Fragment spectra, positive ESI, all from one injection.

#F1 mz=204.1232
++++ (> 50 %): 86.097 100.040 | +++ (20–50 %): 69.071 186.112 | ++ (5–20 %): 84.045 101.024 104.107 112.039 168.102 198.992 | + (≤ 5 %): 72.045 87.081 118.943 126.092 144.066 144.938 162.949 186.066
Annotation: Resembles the [M+H]+ spectrum of 2-(3-carboxypropanoylamino)-3-methylpentanoic acid (CCC(C)C(NC(=O)CCC(=O)O)C(=O)O, m/z 232.1179); the precursor differs by -CO. (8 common, 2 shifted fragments) That gives C9H17NO4 ([M+H]+). The scaffold is a hypothesis. It comes off at 93 s.
Fragment ions: m/z 186.112 C9H16NO3+; m/z 168.102 C9H14NO2+; m/z 104.107 C5H14NO+; m/z 101.024 C4H5O3+; m/z 100.040 C4H6NO2+; m/z 87.081 C5H11O+; m/z 86.097 C5H12N+; m/z 84.045 C4H6NO+; m/z 72.045 C3H6NO+; m/z 69.071 C5H9+

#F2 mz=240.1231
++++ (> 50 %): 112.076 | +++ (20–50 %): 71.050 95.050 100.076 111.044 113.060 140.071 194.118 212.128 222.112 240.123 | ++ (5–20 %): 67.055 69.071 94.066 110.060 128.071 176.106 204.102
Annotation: The ion is C12H18NO4+. Estimated probability 1.00. It comes off at 100 s.
Fragment ions: m/z 240.123 C12H18NO4+ (precursor); m/z 222.112 C12H16NO3+; m/z 212.128 C11H18NO3+; m/z 204.102 C12H14NO2+; m/z 194.118 C11H16NO2+; m/z 176.106 C11H14NO+; m/z 140.071 C7H10NO2+; m/z 128.071 C6H10NO2+; m/z 113.060 C6H9O2+; m/z 112.076 C6H10NO+; m/z 111.044 C6H7O2+; m/z 110.060 C6H8NO+; m/z 100.076 C5H10NO+; m/z 95.050 C6H7O+; m/z 94.066 C6H8N+; m/z 71.050 C4H7O+; m/z 69.071 C5H9+; m/z 67.055 C5H7+

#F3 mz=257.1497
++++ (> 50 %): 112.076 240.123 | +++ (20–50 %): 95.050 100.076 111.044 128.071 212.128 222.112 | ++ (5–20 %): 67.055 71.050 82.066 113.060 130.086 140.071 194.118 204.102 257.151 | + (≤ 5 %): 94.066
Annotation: The ion is C12H21N2O4+. Estimated probability 0.99. It comes off at 100 s.
Fragment ions: m/z 257.151 C12H21N2O4+ (precursor); m/z 240.123 C12H18NO4+; m/z 222.112 C12H16NO3+; m/z 212.128 C11H18NO3+; m/z 204.102 C12H14NO2+; m/z 194.118 C11H16NO2+; m/z 140.071 C7H10NO2+; m/z 130.086 C6H12NO2+; m/z 128.071 C6H10NO2+; m/z 113.060 C6H9O2+; m/z 112.076 C6H10NO+; m/z 111.044 C6H7O2+; m/z 100.076 C5H10NO+; m/z 95.050 C6H7O+; m/z 82.066 C5H8N+; m/z 71.050 C4H7O+; m/z 67.055 C5H7+

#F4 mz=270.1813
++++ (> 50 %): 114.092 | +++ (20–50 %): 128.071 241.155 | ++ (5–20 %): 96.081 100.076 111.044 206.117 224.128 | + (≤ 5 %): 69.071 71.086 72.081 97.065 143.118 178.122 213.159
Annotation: The ion is C13H24N3O3+. This ion alone may not settle the call. Estimated probability 0.91. It comes off at 100 s.
Fragment ions: m/z 241.155 C12H21N2O3+; m/z 224.128 C12H18NO3+; m/z 206.117 C12H16NO2+; m/z 128.071 C6H10NO2+; m/z 114.092 C6H12NO+; m/z 111.044 C6H7O2+; m/z 100.076 C5H10NO+; m/z 96.081 C6H10N+

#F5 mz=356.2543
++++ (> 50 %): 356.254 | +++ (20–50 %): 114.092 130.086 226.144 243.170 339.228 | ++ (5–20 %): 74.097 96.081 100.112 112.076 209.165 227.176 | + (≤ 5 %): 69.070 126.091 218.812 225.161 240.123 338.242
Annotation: The ion is C18H34N3O4+. Estimated probability 0.99. It comes off at 105 s.
Fragment ions: m/z 356.254 C18H34N3O4+ (precursor); m/z 339.228 C18H31N2O4+; m/z 243.170 C12H23N2O3+; m/z 240.123 C12H18NO4+; m/z 227.176 C12H23N2O2+; m/z 226.144 C12H20NO3+; m/z 225.161 C12H21N2O2+; m/z 209.165 C12H21N2O+; m/z 130.086 C6H12NO2+; m/z 126.091 C7H12NO+; m/z 114.092 C6H12NO+; m/z 112.076 C6H10NO+; m/z 100.112 C6H14N+; m/z 96.081 C6H10N+; m/z 74.097 C4H12N+; m/z 69.070 C5H9+

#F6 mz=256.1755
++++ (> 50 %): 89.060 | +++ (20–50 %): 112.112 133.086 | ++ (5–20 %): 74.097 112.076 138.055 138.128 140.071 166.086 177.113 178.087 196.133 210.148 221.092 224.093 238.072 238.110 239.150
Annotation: The ion is C10H26NO6+. Estimated probability 1.00. It comes off at 106 s.
Fragment ions: m/z 239.150 C10H23O6+; m/z 177.113 C8H17O4+; m/z 133.086 C6H13O3+; m/z 89.060 C4H9O2+

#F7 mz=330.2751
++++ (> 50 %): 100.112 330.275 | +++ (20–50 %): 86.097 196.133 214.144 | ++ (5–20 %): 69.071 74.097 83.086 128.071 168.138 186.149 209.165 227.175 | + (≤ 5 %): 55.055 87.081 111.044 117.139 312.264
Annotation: C17H36N3O3+; most likely C17H35N3O3 as [M+H]+. No structure assigned. Estimated probability 0.86. It comes off at 106 s.
Fragment ions: m/z 330.275 C17H36N3O3+ (precursor); m/z 312.264 C17H34N3O2+; m/z 227.175 C12H23N2O2+; m/z 214.144 C11H20NO3+; m/z 186.149 C10H20NO2+; m/z 168.138 C10H18NO+; m/z 128.071 C6H10NO2+; m/z 117.139 C6H17N2+; m/z 111.044 C6H7O2+; m/z 100.112 C6H14N+; m/z 87.081 C5H11O+; m/z 86.097 C5H12N+; m/z 83.086 C6H11+; m/z 74.097 C4H12N+; m/z 69.071 C5H9+; m/z 55.055 C4H7+

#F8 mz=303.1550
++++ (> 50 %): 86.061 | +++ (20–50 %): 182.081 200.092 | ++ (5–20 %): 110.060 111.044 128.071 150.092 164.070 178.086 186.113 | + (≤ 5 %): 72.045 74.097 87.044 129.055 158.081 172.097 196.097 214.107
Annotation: C13H23N2O6+; most likely C13H22N2O6 as [M+H]+. No structure assigned. Estimated probability 0.96. It comes off at 107 s.
Fragment ions: m/z 200.092 C9H14NO4+; m/z 186.113 C9H16NO3+; m/z 182.081 C9H12NO3+; m/z 178.086 C10H12NO2+; m/z 172.097 C8H14NO3+; m/z 164.070 C9H10NO2+; m/z 150.092 C9H12NO+; m/z 128.071 C6H10NO2+; m/z 111.044 C6H7O2+; m/z 110.060 C6H8NO+; m/z 86.061 C4H8NO+
Candidates for C13H22N2O6 [M+H]+, with the chance of each: CC(NC(=O)CCCCC(=O)NCCCC(=O)O)C(=O)O (in silico) 16%; something else 84%

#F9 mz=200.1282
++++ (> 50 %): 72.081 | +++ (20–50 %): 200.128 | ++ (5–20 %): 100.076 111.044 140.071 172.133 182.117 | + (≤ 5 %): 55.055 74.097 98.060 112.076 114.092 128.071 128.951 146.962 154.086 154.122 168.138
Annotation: The ion is C10H18NO3+. May be an in-source fragment. Estimated probability 1.00. It comes off at 108 s.
Fragment ions: m/z 200.128 C10H18NO3+ (precursor); m/z 182.117 C10H16NO2+; m/z 172.133 C9H18NO2+; m/z 154.122 C9H16NO+; m/z 154.086 C8H12NO2+; m/z 140.071 C7H10NO2+; m/z 128.071 C6H10NO2+; m/z 114.092 C6H12NO+; m/z 111.044 C6H7O2+; m/z 100.076 C5H10NO+; m/z 72.081 C4H10N+; m/z 55.055 C4H7+

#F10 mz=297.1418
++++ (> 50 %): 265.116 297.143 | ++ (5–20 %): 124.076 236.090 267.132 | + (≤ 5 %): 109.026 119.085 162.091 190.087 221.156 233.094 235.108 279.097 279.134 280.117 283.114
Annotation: The ion is C12H22N2NaO5+. Likely class: Carboxylic acids and derivatives. This ion alone may not settle the call. Estimated probability 0.97. It comes off at 109 s.
Fragment ions: m/z 297.143 C12H22N2NaO5+ (precursor); m/z 267.132 C11H20N2NaO4+; m/z 265.116 C11H18N2NaO4+; m/z 236.090 C10H15NNaO4+; m/z 124.076 C7H10NO+

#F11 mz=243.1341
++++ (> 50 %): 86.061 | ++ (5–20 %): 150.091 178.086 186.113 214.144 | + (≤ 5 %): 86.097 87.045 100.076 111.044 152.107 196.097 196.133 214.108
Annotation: The ion is C11H19N2O4+. Estimated probability 0.99. It comes off at 109 s.
Fragment ions: m/z 186.113 C9H16NO3+; m/z 178.086 C10H12NO2+; m/z 150.091 C9H12NO+; m/z 111.044 C6H7O2+; m/z 86.097 C5H12N+; m/z 86.061 C4H8NO+

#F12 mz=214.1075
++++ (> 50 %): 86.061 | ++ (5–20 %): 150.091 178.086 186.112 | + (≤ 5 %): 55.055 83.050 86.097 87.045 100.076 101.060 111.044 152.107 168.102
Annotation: The ion is C10H16NO4+. Likely class: Carboxylic acids and derivatives. Estimated probability 1.00. It comes off at 109 s.
Fragment ions: m/z 186.112 C9H16NO3+; m/z 178.086 C10H12NO2+; m/z 150.091 C9H12NO+; m/z 111.044 C6H7O2+; m/z 87.045 C4H7O2+; m/z 86.061 C4H8NO+

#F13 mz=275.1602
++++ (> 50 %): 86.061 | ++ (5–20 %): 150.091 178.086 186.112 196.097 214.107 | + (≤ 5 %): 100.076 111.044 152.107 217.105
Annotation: The ion is C12H23N2O5+. Likely class: Carboxylic acids and derivatives. Estimated probability 0.99. It comes off at 109 s.
Fragment ions: m/z 214.107 C10H16NO4+; m/z 196.097 C10H14NO3+; m/z 186.112 C9H16NO3+; m/z 178.086 C10H12NO2+; m/z 150.091 C9H12NO+; m/z 86.061 C4H8NO+

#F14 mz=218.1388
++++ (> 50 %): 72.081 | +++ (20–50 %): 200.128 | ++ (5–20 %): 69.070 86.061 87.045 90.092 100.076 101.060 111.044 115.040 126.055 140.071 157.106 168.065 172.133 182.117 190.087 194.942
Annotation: The ion is C10H20NO4+. Estimated probability 1.00. It comes off at 110 s.
Fragment ions: m/z 182.117 C10H16NO2+; m/z 172.133 C9H18NO2+; m/z 140.071 C7H10NO2+; m/z 115.040 C5H7O3+; m/z 111.044 C6H7O2+; m/z 101.060 C5H9O2+; m/z 100.076 C5H10NO+; m/z 90.092 C4H12NO+; m/z 87.045 C4H7O2+; m/z 86.061 C4H8NO+; m/z 72.081 C4H10N+; m/z 69.070 C5H9+

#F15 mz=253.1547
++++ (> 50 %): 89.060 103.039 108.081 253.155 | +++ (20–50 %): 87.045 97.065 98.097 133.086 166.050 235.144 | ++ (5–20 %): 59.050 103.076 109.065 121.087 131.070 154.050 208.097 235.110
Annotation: Best ion formula, uncertain: C13H21N2O3+. Estimated probability 0.72. It comes off at 110 s.
Fragment ions: m/z 253.155 C13H21N2O3+ (precursor); m/z 235.144 C13H19N2O2+; m/z 208.097 C11H14NO3+; m/z 166.050 C8H8NO3+; m/z 154.050 C7H8NO3+; m/z 131.070 C6H11O3+; m/z 121.087 C5H13O3+; m/z 109.065 C7H9O+; m/z 108.081 C7H10N+; m/z 103.076 C5H11O2+; m/z 103.039 C4H7O3+; m/z 98.097 C6H12N+; m/z 97.065 C6H9O+; m/z 87.045 C4H7O2+; m/z 59.050 C3H7O+

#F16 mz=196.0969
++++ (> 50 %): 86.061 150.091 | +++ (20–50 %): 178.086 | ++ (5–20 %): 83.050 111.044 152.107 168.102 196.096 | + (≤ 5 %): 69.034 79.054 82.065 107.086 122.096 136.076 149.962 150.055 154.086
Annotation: The ion is C10H14NO3+. Estimated probability 1.00. It comes off at 111 s.
Fragment ions: m/z 196.096 C10H14NO3+ (precursor); m/z 178.086 C10H12NO2+; m/z 168.102 C9H14NO2+; m/z 152.107 C9H14NO+; m/z 150.091 C9H12NO+; m/z 111.044 C6H7O2+; m/z 86.061 C4H8NO+; m/z 83.050 C5H7O+; m/z 69.034 C4H5O+

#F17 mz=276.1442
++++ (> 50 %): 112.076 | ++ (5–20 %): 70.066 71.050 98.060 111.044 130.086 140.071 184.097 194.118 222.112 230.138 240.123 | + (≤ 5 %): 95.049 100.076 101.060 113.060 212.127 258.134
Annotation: C12H22NO6+; most likely C12H21NO6 as [M+H]+. No structure assigned. Estimated probability 0.90. It comes off at 115 s.
Fragment ions: m/z 240.123 C12H18NO4+; m/z 222.112 C12H16NO3+; m/z 194.118 C11H16NO2+; m/z 184.097 C9H14NO3+; m/z 140.071 C7H10NO2+; m/z 130.086 C6H12NO2+; m/z 113.060 C6H9O2+; m/z 112.076 C6H10NO+; m/z 111.044 C6H7O2+; m/z 101.060 C5H9O2+; m/z 100.076 C5H10NO+; m/z 98.060 C5H8NO+; m/z 95.049 C6H7O+; m/z 71.050 C4H7O+; m/z 70.066 C4H8N+

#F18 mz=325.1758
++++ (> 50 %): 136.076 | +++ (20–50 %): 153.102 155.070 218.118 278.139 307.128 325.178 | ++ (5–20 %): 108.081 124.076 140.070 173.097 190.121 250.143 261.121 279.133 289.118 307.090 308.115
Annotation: The ion is C16H25N2O5+. Estimated probability 0.98. It comes off at 116 s.
Fragment ions: m/z 325.178 C16H25N2O5+ (precursor); m/z 278.139 C15H20NO4+; m/z 218.118 C13H16NO2+; m/z 173.097 C12H13O+; m/z 155.070 C8H11O3+; m/z 153.102 C8H13N2O+; m/z 140.070 C7H10NO2+; m/z 136.076 C8H10NO+; m/z 124.076 C7H10NO+; m/z 108.081 C7H10N+

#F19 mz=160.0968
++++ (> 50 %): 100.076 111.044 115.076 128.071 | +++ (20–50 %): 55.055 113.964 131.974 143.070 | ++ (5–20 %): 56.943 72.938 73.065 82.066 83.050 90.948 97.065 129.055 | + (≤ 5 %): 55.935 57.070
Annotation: C7H14NO3+; most likely C7H13NO3 as [M+H]+. No structure assigned. Estimated probability 0.93. It comes off at 118 s.
Fragment ions: m/z 143.070 C7H11O3+; m/z 129.055 C6H9O3+; m/z 128.071 C6H10NO2+; m/z 115.076 C6H11O2+; m/z 111.044 C6H7O2+; m/z 100.076 C5H10NO+; m/z 97.065 C6H9O+; m/z 83.050 C5H7O+; m/z 82.066 C5H8N+; m/z 73.065 C4H9O+; m/z 57.070 C4H9+; m/z 55.055 C4H7+

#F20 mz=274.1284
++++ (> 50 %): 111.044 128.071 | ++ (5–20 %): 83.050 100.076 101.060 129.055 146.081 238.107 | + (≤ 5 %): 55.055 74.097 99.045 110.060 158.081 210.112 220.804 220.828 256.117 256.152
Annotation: C12H20NO6+; most likely C12H19NO6 as [M+H]+. No structure assigned. Estimated probability 0.95. It comes off at 125 s.
Fragment ions: m/z 238.107 C12H16NO4+; m/z 158.081 C7H12NO3+; m/z 146.081 C6H12NO3+; m/z 129.055 C6H9O3+; m/z 128.071 C6H10NO2+; m/z 111.044 C6H7O2+; m/z 101.060 C5H9O2+; m/z 100.076 C5H10NO+; m/z 83.050 C5H7O+

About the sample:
Source given for the study: environmental samples
Instrument: Q Exactive
This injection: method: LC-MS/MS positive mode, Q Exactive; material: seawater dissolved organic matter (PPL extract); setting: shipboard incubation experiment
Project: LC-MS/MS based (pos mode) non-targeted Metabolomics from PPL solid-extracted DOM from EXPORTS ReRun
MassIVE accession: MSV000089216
